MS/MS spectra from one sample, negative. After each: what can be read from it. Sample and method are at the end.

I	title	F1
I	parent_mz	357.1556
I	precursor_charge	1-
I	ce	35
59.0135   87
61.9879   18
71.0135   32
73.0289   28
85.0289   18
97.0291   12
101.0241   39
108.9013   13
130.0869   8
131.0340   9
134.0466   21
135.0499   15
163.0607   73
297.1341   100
Ion formula C17H25O8-; adduct and structure open. (p = 0.99). RT 80 s.
Assigned peaks: 59.0135 C2H3O2- | 71.0135 C3H3O2- | 73.0289 C3H5O2- | 85.0289 C4H5O2- | 97.0291 C5H5O2- | 101.0241 C4H5O3- | 131.0340 C5H7O4- | 163.0607 C6H11O5- | 297.1341 C15H21O6- (loss of C2H4O2)

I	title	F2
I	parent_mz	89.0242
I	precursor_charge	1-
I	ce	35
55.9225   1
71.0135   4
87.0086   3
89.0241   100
Ion formula C3H5O3-; adduct and structure open. Possibly formed in the source. (p = 0.97). RT 147 s.
Assigned peaks: 71.0135 C3H3O2- (loss of H2O) | 89.0241 precursor

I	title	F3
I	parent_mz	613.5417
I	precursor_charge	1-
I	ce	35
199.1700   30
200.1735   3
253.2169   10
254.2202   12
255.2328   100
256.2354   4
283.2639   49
Ion formula C37H73O6-; adduct and structure open. (p = 0.97). RT 67 s.
Assigned peaks: 199.1700 C12H23O2- | 253.2169 C16H29O2- | 255.2328 C16H31O2- | 283.2639 C18H35O2-

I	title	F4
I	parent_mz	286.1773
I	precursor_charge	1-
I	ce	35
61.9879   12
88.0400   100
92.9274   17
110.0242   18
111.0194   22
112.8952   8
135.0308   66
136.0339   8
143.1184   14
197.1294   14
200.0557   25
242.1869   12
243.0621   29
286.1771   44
Ion formula C13H24N3O4-; adduct and structure open. (p = 0.99). RT 161 s.
Assigned peaks: 88.0400 C3H6NO2- | 110.0242 C5H4NO2- | 111.0194 C4H3N2O2- | 143.1184 C7H15N2O- | 197.1294 C10H17N2O2- (loss of C3H7NO2) | 242.1869 C12H24N3O2- (loss of CO2) | 286.1771 precursor

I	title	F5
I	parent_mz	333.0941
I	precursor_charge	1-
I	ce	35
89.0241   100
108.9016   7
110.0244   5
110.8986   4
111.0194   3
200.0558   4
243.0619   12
Ion formula probably C12H17N2O9-. (p = 0.60). RT 150 s.
Assigned peaks: 89.0241 C3H5O3- | 110.0244 C5H4NO2- | 243.0619 C9H11N2O6- (loss of C3H6O3)

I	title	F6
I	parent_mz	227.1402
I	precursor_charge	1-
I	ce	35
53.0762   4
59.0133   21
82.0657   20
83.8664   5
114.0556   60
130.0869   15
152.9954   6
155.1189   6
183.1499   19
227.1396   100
C11H19N2O3-; most likely C11H20N2O3 as [M-H]-. No structure assigned. Class: Carboxylic acids and derivatives. (p = 0.96). RT 172 s.
Structure candidates for C11H20N2O3 [M-H]-, most likely first: Leucylproline, CC(C)CC(N)C(=O)N1CCCC1C(=O)O: 0.30 | H-Ile-Pro-OH, CCC(C)C(N)C(=O)N1CCCC1C(=O)O: 0.18 | something else: 0.52
Assigned peaks: 59.0133 C2H3O2- | 82.0657 C5H8N- | 114.0556 C5H8NO2- | 130.0869 C6H12NO2- (loss of C5H7NO) | 155.1189 C8H15N2O- (loss of C3H4O2) | 183.1499 C10H19N2O- (loss of CO2) | 227.1396 precursor

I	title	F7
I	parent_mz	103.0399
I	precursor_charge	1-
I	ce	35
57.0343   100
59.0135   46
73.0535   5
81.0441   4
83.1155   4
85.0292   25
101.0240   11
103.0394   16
Ion formula C4H7O3-; adduct and structure open. (p = 1.00). RT 171 s.
Assigned peaks: 57.0343 C3H5O- (loss of CH2O2) | 59.0135 C2H3O2- (loss of C2H4O) | 85.0292 C4H5O2- (loss of H2O) | 103.0394 precursor

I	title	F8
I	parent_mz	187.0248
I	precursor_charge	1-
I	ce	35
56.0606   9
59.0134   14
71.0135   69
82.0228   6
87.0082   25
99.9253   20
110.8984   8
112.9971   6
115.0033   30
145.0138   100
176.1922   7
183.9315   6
Ion formula C7H7O6-; adduct and structure open. (p = 0.98). RT 82 s.
Assigned peaks: 59.0134 C2H3O2- | 71.0135 C3H3O2- | 87.0082 C3H3O3- | 115.0033 C4H3O4- (loss of C3H4O2) | 145.0138 C5H5O5- (loss of C2H2O)

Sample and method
Sample origin: Vibrio cholerae
Acquired on: Thermo Fusion Orbitrap
Study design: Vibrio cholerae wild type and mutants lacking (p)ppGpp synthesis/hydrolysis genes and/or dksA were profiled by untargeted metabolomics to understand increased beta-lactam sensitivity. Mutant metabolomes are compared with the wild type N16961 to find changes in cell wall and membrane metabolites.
Sample metadata: material: bacterial cells; method: hilic neg; strain: N16961 background; factor: mutanat; sample source: Bacterial origin
Project: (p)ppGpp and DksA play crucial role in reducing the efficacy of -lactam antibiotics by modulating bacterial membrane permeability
